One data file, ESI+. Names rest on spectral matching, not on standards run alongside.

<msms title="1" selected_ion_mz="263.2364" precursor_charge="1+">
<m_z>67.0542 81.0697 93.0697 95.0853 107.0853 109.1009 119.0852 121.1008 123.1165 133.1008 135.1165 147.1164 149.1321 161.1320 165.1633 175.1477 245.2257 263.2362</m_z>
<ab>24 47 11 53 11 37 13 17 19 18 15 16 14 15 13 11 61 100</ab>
<annotation>"C5H7+" "C6H9+" "C7H9+" "C7H11+" "C8H11+" "C8H13+" "C9H11+" "C9H13+" "C9H15+" "C10H13+" "C10H15+" "C11H15+" "C11H17+" "C12H17+" "C12H21+ loss of C6H10O" "C13H19+ loss of C5H12O" "C18H29+ loss of H2O" "C18H31O+ precursor"</annotation>
</msms>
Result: Composition C18H31O+; not identified further. Class: Fatty Acyls. RT 0.0 min.

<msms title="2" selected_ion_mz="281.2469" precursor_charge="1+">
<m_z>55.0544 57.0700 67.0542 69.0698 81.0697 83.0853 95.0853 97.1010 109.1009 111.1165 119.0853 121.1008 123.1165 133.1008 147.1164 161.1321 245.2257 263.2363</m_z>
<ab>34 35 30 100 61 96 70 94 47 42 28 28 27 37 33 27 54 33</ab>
<annotation>"C4H7+" "C4H9+" "C5H7+" "C5H9+" "C6H9+" "C6H11+" "C7H11+" "C7H13+" "C8H13+" "C8H15+" "C9H11+" "C9H13+" "C9H15+" "C10H13+" "C11H15+" "" "C18H29+ loss of 2 H2O" "C18H31O+ loss of H2O"</annotation>
</msms>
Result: Composition C18H33O2+; not identified further. Class: Fatty Acyls. RT 0.2 min.

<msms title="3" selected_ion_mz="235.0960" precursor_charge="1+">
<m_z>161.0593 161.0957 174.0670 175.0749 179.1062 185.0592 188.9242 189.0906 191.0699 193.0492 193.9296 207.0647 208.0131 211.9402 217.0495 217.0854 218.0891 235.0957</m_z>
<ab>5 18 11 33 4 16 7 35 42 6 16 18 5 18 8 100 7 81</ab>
<annotation>"C10H9O2+ loss of C3H6O2" "C11H13O+ loss of C2H2O3" "C11H10O2+•" "C11H11O2+ loss of C2H4O2" "C11H15O2+ loss of C2O2" "C12H9O2+ loss of CH6O2" "" "C12H13O2+ loss of CH2O2" "C11H11O3+ loss of C2H4O" "C10H9O4+ loss of C3H6" "" "C11H11O4+ loss of C2H4" "" "" "" "C13H13O3+ loss of H2O" "" "C13H15O4+ precursor"</annotation>
</msms>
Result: Likely formula C13H14O4 ([M+H]+, ion C13H15O4+). RT 0.3 min.

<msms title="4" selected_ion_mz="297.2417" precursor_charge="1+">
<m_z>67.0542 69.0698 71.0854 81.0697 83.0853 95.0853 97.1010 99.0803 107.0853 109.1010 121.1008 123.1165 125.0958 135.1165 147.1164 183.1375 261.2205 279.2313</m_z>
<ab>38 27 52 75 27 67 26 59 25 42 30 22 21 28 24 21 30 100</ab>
<annotation>"C5H7+" "C5H9+" "C5H11+" "C6H9+" "C6H11+" "C7H11+" "C7H13+" "C6H11O+" "C8H11+" "C8H13+" "C9H13+" "C9H15+" "C8H13O+" "C10H15+" "C11H15+" "C11H19O2+" "C18H29O+ loss of 2 H2O" "C18H31O2+ loss of H2O"</annotation>
</msms>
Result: Composition C18H33O3+; not identified further. RT 0.4 min.

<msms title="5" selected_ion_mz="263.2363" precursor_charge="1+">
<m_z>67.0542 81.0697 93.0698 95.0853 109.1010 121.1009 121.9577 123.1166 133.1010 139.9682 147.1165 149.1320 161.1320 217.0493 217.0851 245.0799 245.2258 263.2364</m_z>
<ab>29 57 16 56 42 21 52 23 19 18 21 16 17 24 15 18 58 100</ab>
<annotation>"C5H7+" "C6H9+" "C7H9+" "C7H11+" "C8H13+" "C9H13+" "" "C9H15+" "C10H13+" "" "C11H15+" "C11H17+" "C12H17+" "" "" "" "C18H29+ loss of H2O" "C18H31O+ precursor"</annotation>
</msms>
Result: Composition C18H31O+; not identified further. RT 0.4 min.

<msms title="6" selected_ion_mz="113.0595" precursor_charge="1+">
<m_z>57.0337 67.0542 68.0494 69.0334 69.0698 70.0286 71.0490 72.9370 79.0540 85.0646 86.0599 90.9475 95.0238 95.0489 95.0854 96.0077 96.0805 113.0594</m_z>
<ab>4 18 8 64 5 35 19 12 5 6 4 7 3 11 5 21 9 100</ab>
<annotation>"C3H5O+ loss of C3H4O" "C5H7+ loss of CH2O2" "" "C4H5O+ loss of C2H4O" "C5H9+ loss of CO2" "" "C4H7O+ loss of C2H2O" "" "" "C5H9O+ loss of CO" "" "" "" "C6H7O+ loss of H2O" "" "" "" "C6H9O2+ precursor"</annotation>
</msms>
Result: Composition C6H9O2+; not identified further. RT 0.4 min.
Candidates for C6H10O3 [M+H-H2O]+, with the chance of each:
  (Hydroxyethyl)methacrylate, C=C(C)C(=O)OCCO: 0.14
  not listed: 0.86

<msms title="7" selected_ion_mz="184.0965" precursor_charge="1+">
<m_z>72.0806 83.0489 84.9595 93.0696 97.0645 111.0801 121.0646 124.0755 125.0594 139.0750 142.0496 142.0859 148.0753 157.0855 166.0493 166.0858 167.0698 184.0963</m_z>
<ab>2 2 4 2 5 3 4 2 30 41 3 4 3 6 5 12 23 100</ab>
<annotation>"C4H10N+" "C5H7O+" "" "C7H9+ loss of C2H5NO3" "C6H9O+ loss of C3H5NO2" "C7H11O+ loss of C2H3NO2" "C8H9O+ loss of CH5NO2" "C7H10NO+ loss of C2H4O2" "C7H9O2+ loss of C2H5NO" "C8H11O2+ loss of CH3NO" "C6H8NO3+ loss of C3H6" "C7H12NO2+ loss of C2H2O" "C9H10NO+ loss of 2 H2O" "C8H13O3+ loss of HCN" "" "C9H12NO2+ loss of H2O" "C9H11O3+ loss of NH3" "C9H14NO3+ precursor"</annotation>
</msms>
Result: Likely formula C9H13NO3 ([M+H]+, ion C9H14NO3+). RT 0.4 min.
Candidates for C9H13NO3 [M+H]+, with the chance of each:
  3-Aipta, CC(=O)C1=C(O)C(C(C)C)NC1=O: 0.15
  not listed: 0.85

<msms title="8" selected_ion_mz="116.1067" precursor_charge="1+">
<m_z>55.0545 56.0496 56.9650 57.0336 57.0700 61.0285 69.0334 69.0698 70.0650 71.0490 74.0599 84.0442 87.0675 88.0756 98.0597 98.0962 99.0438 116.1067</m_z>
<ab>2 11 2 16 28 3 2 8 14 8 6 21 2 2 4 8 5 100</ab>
<annotation>"C4H7+ loss of C2H7NO" "C3H6N+ loss of C3H8O" "" "C3H5O+ loss of C3H9N" "C4H9+ loss of C2H5NO" "" "" "C5H9+ loss of CH5NO" "C4H8N+ loss of C2H6O" "C4H7O+ loss of C2H7N" "C3H8NO+ loss of C3H6" "" "" "C4H10NO+ loss of C2H4" "" "C6H12N+ loss of H2O" "" "C6H14NO+ precursor"</annotation>
</msms>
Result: Composition C6H14NO+; not identified further. Possibly formed in the source. RT 0.5 min.

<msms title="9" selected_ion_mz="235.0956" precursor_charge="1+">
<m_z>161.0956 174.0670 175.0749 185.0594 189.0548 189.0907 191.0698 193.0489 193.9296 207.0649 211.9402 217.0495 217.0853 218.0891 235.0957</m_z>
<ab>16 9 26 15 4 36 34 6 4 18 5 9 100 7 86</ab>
<annotation>"C11H13O+ loss of C2H2O3" "" "C11H11O2+ loss of C2H4O2" "C12H9O2+ loss of CH6O2" "C11H9O3+ loss of C2H6O" "C12H13O2+ loss of CH2O2" "C11H11O3+ loss of C2H4O" "C10H9O4+ loss of C3H6" "" "C11H11O4+ loss of C2H4" "" "" "C13H13O3+ loss of H2O" "" "C13H15O4+ precursor"</annotation>
</msms>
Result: Likely formula C13H14O4 ([M+H]+, ion C13H15O4+). RT 0.5 min.

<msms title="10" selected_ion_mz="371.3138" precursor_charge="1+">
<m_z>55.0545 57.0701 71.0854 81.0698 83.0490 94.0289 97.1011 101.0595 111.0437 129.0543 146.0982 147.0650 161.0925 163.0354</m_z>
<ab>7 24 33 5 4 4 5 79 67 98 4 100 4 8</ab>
<annotation>"C4H7+" "C4H9+ (piece *CCCC)" "C5H11+" "" "C5H7O+" "" "" "C5H9O2+" "C6H7O2+" "C6H9O3+" "" "C6H11O4+" "" ""</annotation>
</msms>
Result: C22H42O4, seen as [M+H]+. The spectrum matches Di(2-ethylhexyl) adipate, CCCCC(CC)COC(=O)CCCCC(=O)OCC(CC)CCCC (MSI level 2). Compound class: Fatty Acyls. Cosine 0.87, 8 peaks. RT 0.5 min.

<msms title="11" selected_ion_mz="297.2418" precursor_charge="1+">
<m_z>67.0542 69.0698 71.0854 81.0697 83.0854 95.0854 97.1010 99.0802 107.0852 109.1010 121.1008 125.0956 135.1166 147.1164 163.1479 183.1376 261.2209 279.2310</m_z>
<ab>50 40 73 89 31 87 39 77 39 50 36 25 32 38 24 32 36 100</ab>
<annotation>"C5H7+" "C5H9+" "C5H11+" "C6H9+" "C6H11+" "C7H11+" "C7H13+" "C6H11O+" "C8H11+" "C8H13+" "C9H13+" "C8H13O+" "C10H15+" "C11H15+" "C12H19+" "C11H19O2+" "C18H29O+ loss of 2 H2O" "C18H31O2+ loss of H2O"</annotation>
</msms>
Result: Composition C18H33O3+; not identified further. RT 0.6 min.

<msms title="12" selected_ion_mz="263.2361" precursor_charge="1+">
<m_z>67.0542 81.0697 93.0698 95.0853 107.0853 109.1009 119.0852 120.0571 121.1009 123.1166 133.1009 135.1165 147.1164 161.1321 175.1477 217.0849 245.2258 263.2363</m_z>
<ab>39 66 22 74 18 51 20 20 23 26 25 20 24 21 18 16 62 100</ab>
<annotation>"C5H7+" "C6H9+" "C7H9+" "C7H11+" "C8H11+" "C8H13+" "C9H11+" "" "C9H13+" "C9H15+" "C10H13+" "C10H15+" "C11H15+" "C12H17+" "C13H19+ loss of C5H12O" "" "C18H29+ loss of H2O" "C18H31O+ precursor"</annotation>
</msms>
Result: Composition C18H31O+; not identified further. Class: Fatty Acyls. RT 0.6 min.

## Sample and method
Species: Alternaria
Instrument: Q Exactive
Preparation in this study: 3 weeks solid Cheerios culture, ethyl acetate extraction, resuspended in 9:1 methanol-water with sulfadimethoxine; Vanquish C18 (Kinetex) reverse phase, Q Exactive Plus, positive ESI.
Material: fungal culture extract
Time: 3 weeks
Extract: ethyl acetate
Method: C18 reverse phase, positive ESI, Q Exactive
Dataset: Chemical and Genetic Fungal Diversity
Tags: LCMS, ALTERNARIA
Repository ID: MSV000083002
